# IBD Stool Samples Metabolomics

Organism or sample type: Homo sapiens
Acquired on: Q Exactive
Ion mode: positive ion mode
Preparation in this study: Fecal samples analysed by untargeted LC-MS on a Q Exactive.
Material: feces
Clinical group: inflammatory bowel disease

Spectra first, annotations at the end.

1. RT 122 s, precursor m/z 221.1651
72.0811/47 C4H10N+
73.0844/2
86.0966/4
105.0700/24 C8H9+
133.0651/22 C9H9O+ (C4H12N2 lost)
134.0685/3
139.0757/2
204.1387/100 C13H18NO+ (NH3 lost)
205.1421/15
221.1650/46 C13H21N2O+ precursor
2. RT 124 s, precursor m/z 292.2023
70.0654/13 C4H8N+
72.0811/11 C4H10N+
84.0445/2
84.0809/8 C5H10N+
86.0965/100 C5H12N+
87.0999/6
103.1231/46 C5H15N2+
104.1264/2
110.0714/2
116.0709/5 C5H10NO2+
120.0810/49 C8H10N+
121.0843/5
128.0711/3
129.1025/4
130.0865/3
136.0761/3
145.1338/2
162.0914/36 C10H12NO+
163.0947/4
180.1020/2
189.1028/2
190.0869/6 C11H12NO2+
215.0707/3
250.1913/5 C14H24N3O+ (C2H2O lost)
274.1913/5 C16H24N3O+ (H2O lost)
276.1228/2
292.2020/50 C16H26N3O2+ precursor
3. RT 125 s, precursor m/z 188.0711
56.0500/7 C3H6N+
60.0449/7
71.0495/4
72.0811/22
81.0700/3
84.0446/4
86.0965/12
87.0554/4
100.0758/21
104.0529/15
107.0858/4
114.0917/10
118.0653/18 C8H8N+ (C3H2O2 lost)
132.1024/4
142.0654/18 C10H8N+ (CH2O2 lost)
143.1182/4
144.0811/24 C10H10N+ (CO2 lost)
146.0603/100 C9H8NO+ (C2H2O lost)
147.0635/7
158.0965/20
159.1128/14
160.0757/4
162.0550/7 C9H8NO2+ (C2H2 lost)
170.0602/79 C11H8NO+ (H2O lost)
170.0966/33
171.0636/12
171.0999/8
188.0710/54 C11H10NO2+ precursor
4. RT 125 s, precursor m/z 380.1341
60.0448/5
70.0655/14
72.0811/15
84.0445/4
84.0809/11
86.0350/5
86.0965/23
110.0715/9
111.0443/5 C6H7O2+
116.0708/4
120.0810/13
129.1025/9
136.0762/6
139.0394/75 C7H7O3+
140.0427/6
156.0769/3
163.0391/9 C9H7O3+
165.0548/8 C9H9O3+
173.1288/26
181.0498/100 C9H9O4+
182.0532/10
182.0814/3
191.0708/3
201.1238/5
234.1239/40
235.0603/4 C12H11O5+
260.1030/6
265.1550/3
5. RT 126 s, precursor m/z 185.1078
70.0655/3
72.0811/11
81.0701/3
84.9598/5
86.0966/7
93.0699/3
111.0806/5
114.0915/3
114.9565/3
117.9798/5
118.0652/3
121.0650/4
125.0600/3
126.0554/4
132.0812/6 C9H10N+ (C3H3N lost)
139.0757/8
139.0869/6
144.0811/29 C10H10N+ (C2H3N lost)
145.0844/3
156.0809/22 C11H10N+ (CH3N lost)
158.0965/12 C11H12N+ (HCN lost)
159.1128/5
167.0701/5
168.0809/100 C12H10N+ (NH3 lost)
169.0842/16
170.0844/6
170.0965/8
185.1077/88 C12H13N2+ precursor
6. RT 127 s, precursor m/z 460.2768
69.0702/3
70.0655/3
72.0810/9 C4H10N+
84.0809/2
86.0965/100 C5H12N+
87.0554/3
87.0999/6
114.0916/2
129.1025/2
136.0761/3
157.1337/13 C8H17N2O+
159.1129/46 C7H15N2O2+
160.1161/4
161.0922/9 C6H13N2O3+
185.1289/23 C9H17N2O2+
186.1322/2
187.1081/41 C8H15N2O3+
188.1116/4
251.1028/5 C12H15N2O4+
255.1705/5 C13H23N2O3+
274.1762/9 C12H24N3O4+
300.1919/17 C14H26N3O4+
301.1956/3
371.2291/4
7. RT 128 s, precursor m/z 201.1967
69.0702/3 C5H9+
71.0858/3 C5H11+ (piece *CCCCC)
81.0700/19 C6H9+
86.0965/100 C5H12N+ (piece *CCCCCN)
87.0999/6
99.0805/5 C6H11O+ (piece *C(=O)CCCCC)
103.1231/11 C5H15N2+ (piece *NCCCCCN)
125.0712/6
128.1073/6 C7H14NO+ (piece *CNC(=O)CCCCC)
132.1135/3
184.1700/44 C11H22NO+ (NH3 lost)
185.1734/5
201.1966/83 C11H25N2O+ precursor
8. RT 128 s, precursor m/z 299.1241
69.0702/7 C5H9+
70.0654/58 C4H8N+
72.0811/21 C4H10N+
84.0445/7 C4H6NO+
84.0809/38 C5H10N+
86.0965/100 C5H12N+
89.0598/11 C4H9O2+
110.0715/9
116.0708/63 C5H10NO2+
120.0811/10 C8H10N+
129.1024/17 C6H13N2O+
130.0867/15 C6H12NO2+
136.0636/7
140.1074/6 C8H14NO+
149.0712/14 C8H9N2O+
157.1337/25
159.1129/6 C7H15N2O2+
175.0869/26 C10H11N2O+
177.1025/10 C10H13N2O+
187.1082/11 C8H15N2O3+
193.0977/56 C10H13N2O2+
194.1011/7
203.0819/42 C11H11N2O2+ (C2H8O4 lost)
221.0921/44 C11H13N2O3+ (C2H6O3 lost)
235.1077/20 C12H15N2O3+ (CH2O2 + H2O lost)
249.0871/79 C12H13N2O4+ (CH6O2 lost)
250.0914/9
253.1185/7 C12H17N2O4+ (CH2O2 lost)
9. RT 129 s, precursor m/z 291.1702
55.0547/11 C4H7+
56.0500/7 C3H6N+
69.0702/11 C5H9+
70.0654/55 C4H8N+
72.0811/100 C4H10N+
74.0603/8 C3H8NO+
80.0497/20 C5H6N+
84.0445/8 C4H6NO+
84.0810/35 C5H10N+
86.0966/76 C5H12N+
87.0998/8
110.0715/16
114.0552/20 C5H8NO2+
116.0708/42 C5H10NO2+
120.0812/18 C8H10N+
129.1026/30 C6H13N2O+
130.0867/12 C6H12NO2+
136.0762/15 C8H10NO+
157.1335/8 C8H17N2O+
166.1228/7 C10H16NO+
208.1209/8
229.1548/9
232.1207/21 C13H16N2O2+•
246.1487/7 C15H20NO2+ (CH3NO lost)
274.1076/15
274.1432/12
275.1390/48 C15H19N2O3+ (CH4 lost)
291.1703/87 C16H23N2O3+ precursor
10. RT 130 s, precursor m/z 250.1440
69.0702/3
70.0655/8 C4H8N+
72.0811/4 C4H10N+
84.0809/12 C5H10N+
85.0650/3
86.0965/23 C5H12N+
91.0543/4
101.0837/3
103.0390/3
104.0707/5 C4H10NO2+
114.0915/5 C6H12NO+
116.0708/4
119.0732/14 C8H9N+•
120.0810/100 C8H10N+
121.0843/5
129.1026/9
130.0654/3
165.0658/3
176.1436/3
186.1282/9 C13H16N+ (CH2O2 + H2O lost)
187.1121/3
204.1387/96 C13H18NO+ (CH2O2 lost)
205.0974/3
205.1420/17
233.0810/3
233.0923/3
234.0762/2
250.1439/35 C14H20NO3+ precursor
11. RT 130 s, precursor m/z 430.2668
70.0655/9 C4H8N+
72.0811/29 C4H10N+
84.0809/5 C5H10N+
86.0965/55 C5H12N+
87.0999/3
116.0708/4
129.1025/5 C6H13N2O+
143.1182/100 C7H15N2O+
144.1214/7
171.1130/60 C8H15N2O2+
172.1163/5
203.1394/7 C9H19N2O3+
215.1392/6 C10H19N2O3+
228.1344/34 C10H18N3O3+
229.1382/4
260.1606/8 C11H22N3O4+
313.2234/17 C15H29N4O3+
314.2269/2
341.2186/7 C16H29N4O4+ (C3H7NO2 lost)
12. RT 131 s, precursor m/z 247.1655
56.0500/6 C3H6N+
58.0656/3 C3H8N+
62.0605/6
70.0655/3 C4H8N+
72.0810/3 C4H10N+
74.0603/53 C3H8NO+
81.0337/2 C5H5O+
84.0446/6 C4H6NO+
84.0810/4 C5H10N+
86.0966/65 C5H12N+
87.0999/9
97.0650/3
101.0711/3 C4H9N2O+
120.0810/4 C8H10N+
129.1024/2 C6H13N2O+
146.1179/100 C7H16NO2+
147.1212/8
160.0757/9
169.1338/3 C9H17N2O+ (C2H6O3 lost)
172.0635/4
186.0611/4
187.1445/25 C9H19N2O2+ (C2H4O2 lost)
202.0743/5
211.1333/3
215.1393/3 C10H19N2O3+ (CH4O lost)
216.0892/3
229.1544/5 C11H21N2O3+ (H2O lost)
247.1653/18 C11H23N2O4+ precursor

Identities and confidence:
1 (221.1651): C13H21N2O+; most likely C13H20N2O as [M+H]+. No structure assigned.
2 (292.2023): C16H26N3O2+; most likely C16H25N3O2 as [M+H]+. No structure assigned. Class: Carboxylic acids and derivatives.
Ranked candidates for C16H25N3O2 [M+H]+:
  CC(=O)NC(Cc1ccccc1)C(=O)NCCCCCN (in silico) (0.22)
  other (0.78)
3 (188.0711): The ion is C11H10NO2+. Possibly formed in the source.
4 (380.1341): The ion is C18H22NO8+.
5 (185.1078): C12H13N2+; most likely C12H12N2 as [M+H]+. No structure assigned.
Ranked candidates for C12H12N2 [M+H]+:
  1-methylidene-2,3,4,9-tetrahydropyrido[3,4-b]indole, C=C1NCCc2c1[nH]c1ccccc21 (0.21)
  other (0.79)
6 (460.2768): C20H38N5O7+; most likely C20H37N5O7 as [M+H]+. No structure assigned. Class: Carboxylic acids and derivatives.
Ranked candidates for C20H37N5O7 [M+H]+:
  CCC(C)C(NC(=O)C(NC(=O)C(N)CO)C(C)C)C(=O)NC(C)C(=O)NC(C)C(=O)O (in silico) (0.11)
  other (0.89)
7 (201.1967): Level 2: C11H24N2O | [M+H]+ | CCCCCC(=O)NCCCCCN
8 (299.1241): Formula only (level 4): C13H18N2O6, [M+H]+.
9 (291.1702): C16H23N2O3+; most likely C16H23N2O3 as [M]+. No structure assigned. Class: Carboxylic acids and derivatives.
Ranked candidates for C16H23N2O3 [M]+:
  O=C(O)C1CCCN1C(=O)CCCCC[n+]1ccccc1 (in silico) (0.22)
  other (0.78)
10 (250.1440): The ion is C14H20NO3+. Class: Carboxylic acids and derivatives.
11 (430.2668): C19H36N5O6+; most likely C19H35N5O6 as [M+H]+. No structure assigned. Class: Polypeptides.
12 (247.1655): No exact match. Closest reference: Thr-Ile, CCC(C)C(NC(=O)C(N)C(C)O)C(=O)O ([M+H]+ 233.1496), shifted by +14.0157 (+CH2). So [M+H]+ of C11H22N2O4. Probably one more CH2 (methylated form or homolog); the site is not known. Treat the relationship as a lead only.
